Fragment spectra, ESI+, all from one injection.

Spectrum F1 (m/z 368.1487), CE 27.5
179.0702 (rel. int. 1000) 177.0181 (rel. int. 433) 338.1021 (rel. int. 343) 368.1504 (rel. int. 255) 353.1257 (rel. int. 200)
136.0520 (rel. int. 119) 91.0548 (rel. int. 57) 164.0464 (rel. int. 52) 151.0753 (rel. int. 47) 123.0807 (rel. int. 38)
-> Likely formula C21H21NO5 ([M+H]+, ion C21H22NO5+).
Structure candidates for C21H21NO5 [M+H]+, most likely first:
  COc1cc(C(=O)OCC(=O)c2c(C)[nH]c3ccccc23)cc(OC)c1C (0.07)
  COc1cc(C(=O)OC(C)C(=O)c2c[nH]c3ccccc23)cc(OC)c1C (0.03)
  something else (0.90)
Fragment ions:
  91.0548 C7H7+
  136.0520 C8H8O2+•
  151.0753 C9H11O2+
  177.0181 C9H5O4+
  179.0702 C10H11O3+
  338.1021 C19H16NO5+
  353.1257 C20H19NO5+•
  368.1504 precursor

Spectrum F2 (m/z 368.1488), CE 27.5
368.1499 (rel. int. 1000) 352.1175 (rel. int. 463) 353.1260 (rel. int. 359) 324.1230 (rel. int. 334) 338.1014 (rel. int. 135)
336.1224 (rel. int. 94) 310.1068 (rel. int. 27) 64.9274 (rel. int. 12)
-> Composition C21H22NO5+; not identified further.
Structure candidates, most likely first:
  8-oxopseudopalmatine, COc1cc2c(cc1OC)-c1cc3cc(OC)c(OC)cc3c(=O)n1CC2 as [M+H]+ (0.10)
  COc1cc2c(cc1OC)-c1c(O)c3ccc(OC)c(OC)c3c[n+]1CC2 as [M]+ (0.06)
  something else (0.84)
Fragment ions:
  310.1068 C18H16NO4+
  324.1230 C19H18NO4+
  336.1224 C20H18NO4+
  338.1014 C19H16NO5+
  352.1175 C20H18NO5+
  353.1260 C20H19NO5+•
  368.1499 precursor

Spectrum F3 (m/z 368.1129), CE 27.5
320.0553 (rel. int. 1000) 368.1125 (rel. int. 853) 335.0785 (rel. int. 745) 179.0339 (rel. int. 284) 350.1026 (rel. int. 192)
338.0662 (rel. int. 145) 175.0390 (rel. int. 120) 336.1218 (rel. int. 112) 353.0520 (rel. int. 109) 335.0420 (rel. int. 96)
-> Likely formula C20H17NO6 ([M+H]+, ion C20H18NO6+).
Structure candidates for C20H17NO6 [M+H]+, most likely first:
  COc1ccc2cc3n(c(=O)c2c1OC)CC(O)c1cc2c(cc1-3)OCO2 (0.11)
  something else (0.89)
Fragment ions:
  175.0390 C10H7O3+
  179.0339 C9H7O4+
  320.0553 C18H10NO5+
  335.0785 C19H13NO5+•
  338.0662 C18H12NO6+
  350.1026 C20H16NO5+
  368.1125 precursor

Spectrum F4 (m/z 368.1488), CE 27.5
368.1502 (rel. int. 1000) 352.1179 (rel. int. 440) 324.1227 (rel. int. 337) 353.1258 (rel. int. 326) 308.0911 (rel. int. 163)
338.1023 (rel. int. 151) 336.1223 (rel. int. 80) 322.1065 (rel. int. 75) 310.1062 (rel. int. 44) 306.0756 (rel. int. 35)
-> Composition C21H22NO5+; not identified further.
Structure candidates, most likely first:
  8-oxopseudopalmatine, COc1cc2c(cc1OC)-c1cc3cc(OC)c(OC)cc3c(=O)n1CC2 as [M+H]+ (0.10)
  COc1cc2c(cc1OC)-c1c(O)c3ccc(OC)c(OC)c3c[n+]1CC2 as [M]+ (0.06)
  something else (0.84)
Fragment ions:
  306.0756 C18H12NO4+
  308.0911 C18H14NO4+
  322.1065 C19H16NO4+
  324.1227 C19H18NO4+
  336.1223 C20H18NO4+
  338.1023 C19H16NO5+
  352.1179 C20H18NO5+
  353.1258 C20H19NO5+•
  368.1502 precursor

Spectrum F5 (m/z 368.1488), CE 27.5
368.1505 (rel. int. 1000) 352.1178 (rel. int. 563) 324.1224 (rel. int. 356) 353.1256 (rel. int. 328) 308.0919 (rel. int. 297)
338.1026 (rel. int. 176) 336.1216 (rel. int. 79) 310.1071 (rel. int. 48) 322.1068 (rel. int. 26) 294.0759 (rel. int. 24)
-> Composition C21H22NO5+; not identified further.
Structure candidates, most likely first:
  8-oxopseudopalmatine, COc1cc2c(cc1OC)-c1cc3cc(OC)c(OC)cc3c(=O)n1CC2 as [M+H]+ (0.10)
  COc1cc2c(cc1OC)-c1c(O)c3ccc(OC)c(OC)c3c[n+]1CC2 as [M]+ (0.06)
  something else (0.84)
Fragment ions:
  294.0759 C17H12NO4+
  308.0919 C18H14NO4+
  310.1071 C18H16NO4+
  322.1068 C19H16NO4+
  324.1224 C19H18NO4+
  338.1026 C19H16NO5+
  352.1178 C20H18NO5+
  353.1256 C20H19NO5+•
  368.1505 precursor

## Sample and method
Organism listed for the study: Coptis chinensis
MS platform: Q Exactive
Dataset: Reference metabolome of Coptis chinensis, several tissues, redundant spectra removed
